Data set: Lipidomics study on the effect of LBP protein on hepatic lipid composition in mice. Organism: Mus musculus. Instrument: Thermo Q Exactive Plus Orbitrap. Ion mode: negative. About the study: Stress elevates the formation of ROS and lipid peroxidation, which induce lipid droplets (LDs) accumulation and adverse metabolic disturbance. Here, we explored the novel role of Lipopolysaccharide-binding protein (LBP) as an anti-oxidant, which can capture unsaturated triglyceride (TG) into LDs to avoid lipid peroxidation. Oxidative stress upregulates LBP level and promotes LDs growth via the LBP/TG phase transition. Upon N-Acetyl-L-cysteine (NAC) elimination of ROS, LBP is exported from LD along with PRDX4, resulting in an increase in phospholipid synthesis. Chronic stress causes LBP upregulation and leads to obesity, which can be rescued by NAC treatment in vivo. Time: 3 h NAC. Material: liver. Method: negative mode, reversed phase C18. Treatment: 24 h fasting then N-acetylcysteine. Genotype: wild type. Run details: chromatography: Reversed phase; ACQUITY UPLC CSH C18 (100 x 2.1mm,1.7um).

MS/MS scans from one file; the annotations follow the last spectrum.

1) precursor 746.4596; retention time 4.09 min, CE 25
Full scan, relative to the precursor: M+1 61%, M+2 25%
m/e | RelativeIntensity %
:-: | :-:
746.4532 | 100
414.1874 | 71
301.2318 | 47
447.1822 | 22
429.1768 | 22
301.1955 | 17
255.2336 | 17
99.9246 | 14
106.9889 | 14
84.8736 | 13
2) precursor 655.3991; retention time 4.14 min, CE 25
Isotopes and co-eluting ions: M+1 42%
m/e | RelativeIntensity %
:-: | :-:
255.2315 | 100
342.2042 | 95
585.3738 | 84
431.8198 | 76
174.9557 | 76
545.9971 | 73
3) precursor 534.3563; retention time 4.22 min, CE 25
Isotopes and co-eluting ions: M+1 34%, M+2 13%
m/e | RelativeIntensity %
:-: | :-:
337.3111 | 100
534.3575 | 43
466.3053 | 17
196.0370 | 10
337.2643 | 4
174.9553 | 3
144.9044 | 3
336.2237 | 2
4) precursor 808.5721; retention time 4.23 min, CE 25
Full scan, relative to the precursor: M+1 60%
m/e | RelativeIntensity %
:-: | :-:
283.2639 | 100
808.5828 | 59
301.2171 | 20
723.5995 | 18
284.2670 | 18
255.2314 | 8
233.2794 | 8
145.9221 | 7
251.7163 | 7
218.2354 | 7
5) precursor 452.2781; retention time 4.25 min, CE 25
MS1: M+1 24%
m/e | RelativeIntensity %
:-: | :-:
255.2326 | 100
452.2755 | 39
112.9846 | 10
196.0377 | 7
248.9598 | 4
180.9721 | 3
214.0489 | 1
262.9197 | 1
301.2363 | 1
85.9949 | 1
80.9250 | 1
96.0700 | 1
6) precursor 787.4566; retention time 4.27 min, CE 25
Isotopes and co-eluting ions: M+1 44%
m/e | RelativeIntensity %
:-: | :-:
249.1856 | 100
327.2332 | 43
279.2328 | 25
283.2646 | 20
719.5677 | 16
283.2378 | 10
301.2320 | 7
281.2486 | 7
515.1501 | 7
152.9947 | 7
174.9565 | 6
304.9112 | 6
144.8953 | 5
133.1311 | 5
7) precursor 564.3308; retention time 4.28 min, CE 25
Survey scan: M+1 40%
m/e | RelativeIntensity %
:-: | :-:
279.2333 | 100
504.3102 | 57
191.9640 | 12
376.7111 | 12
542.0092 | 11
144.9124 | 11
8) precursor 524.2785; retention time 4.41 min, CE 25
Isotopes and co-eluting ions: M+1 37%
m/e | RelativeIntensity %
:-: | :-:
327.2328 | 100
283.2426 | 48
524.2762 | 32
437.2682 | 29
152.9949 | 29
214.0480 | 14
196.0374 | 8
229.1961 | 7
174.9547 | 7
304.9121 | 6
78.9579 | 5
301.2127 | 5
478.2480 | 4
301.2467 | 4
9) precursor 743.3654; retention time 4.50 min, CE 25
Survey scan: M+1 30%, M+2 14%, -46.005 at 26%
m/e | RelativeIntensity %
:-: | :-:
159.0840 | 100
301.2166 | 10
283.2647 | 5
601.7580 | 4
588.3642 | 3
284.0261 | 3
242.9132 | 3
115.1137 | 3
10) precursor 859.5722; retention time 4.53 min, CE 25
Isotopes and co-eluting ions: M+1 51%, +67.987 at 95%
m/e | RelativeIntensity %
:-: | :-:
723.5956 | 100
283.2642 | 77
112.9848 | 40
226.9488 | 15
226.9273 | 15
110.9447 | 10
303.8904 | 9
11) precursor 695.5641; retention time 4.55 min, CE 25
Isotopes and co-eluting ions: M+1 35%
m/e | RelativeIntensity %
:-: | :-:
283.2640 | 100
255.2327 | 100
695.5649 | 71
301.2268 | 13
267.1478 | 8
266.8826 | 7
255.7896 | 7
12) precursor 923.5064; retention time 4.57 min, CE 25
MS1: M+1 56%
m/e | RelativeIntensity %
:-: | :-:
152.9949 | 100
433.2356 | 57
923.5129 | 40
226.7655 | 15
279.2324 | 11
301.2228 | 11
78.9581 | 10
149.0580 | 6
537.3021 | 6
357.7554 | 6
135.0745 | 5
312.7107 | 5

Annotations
1 (746.4596): Unassigned.
2 (655.3991): Unknown.
3 (534.3563): LPE 22:1, C27H54NO7P, [M-H]-; lysophosphatidylethanolamine by its class-specific fragments. The chain is known only by its carbons and double bonds.
4 (808.5721): Not annotated.
5 (452.2781): Level 3: LPE 16:0 | C21H44NO7P | [M-H]-. Branching and the place of the chain on the backbone are not determined.
6 (787.4566): Lipid: PG 16:3_22:6 (C44H69O10P, [M-H]-).
7 (564.3308): Lipid: LPC 18:2 (C26H50NO7P, [M+HCOO]-).
8 (524.2785): Lipid: LPE 22:6 (C27H44NO7P, [M-H]-). Double-bond position and branching are not determined.
9 (743.3654): Unknown.
10 (859.5722): Not annotated.
11 (695.5641): No confident match or formula.
12 (923.5064): DLCL 36:4, CCCCCC=CC=CCCCCCCCCC(=O)OCC(O)COP(=O)(O)OCC(O)COP(=O)(O)OCC(O)COC(=O)CCCCCCCCC=CC=CCCCCC or a close isomer (C45H82O15P2, [M-H]-). Class: Glycerophospholipids.
Chance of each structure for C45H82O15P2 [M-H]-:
DLCL 36:4, CCCCCC=CC=CCCCCCCCCC(=O)OCC(O)COP(=O)(O)OCC(O)COP(=O)(O)OCC(O)COC(=O)CCCCCCCCC=CC=CCCCCC, p=0.40
something else, p=0.60
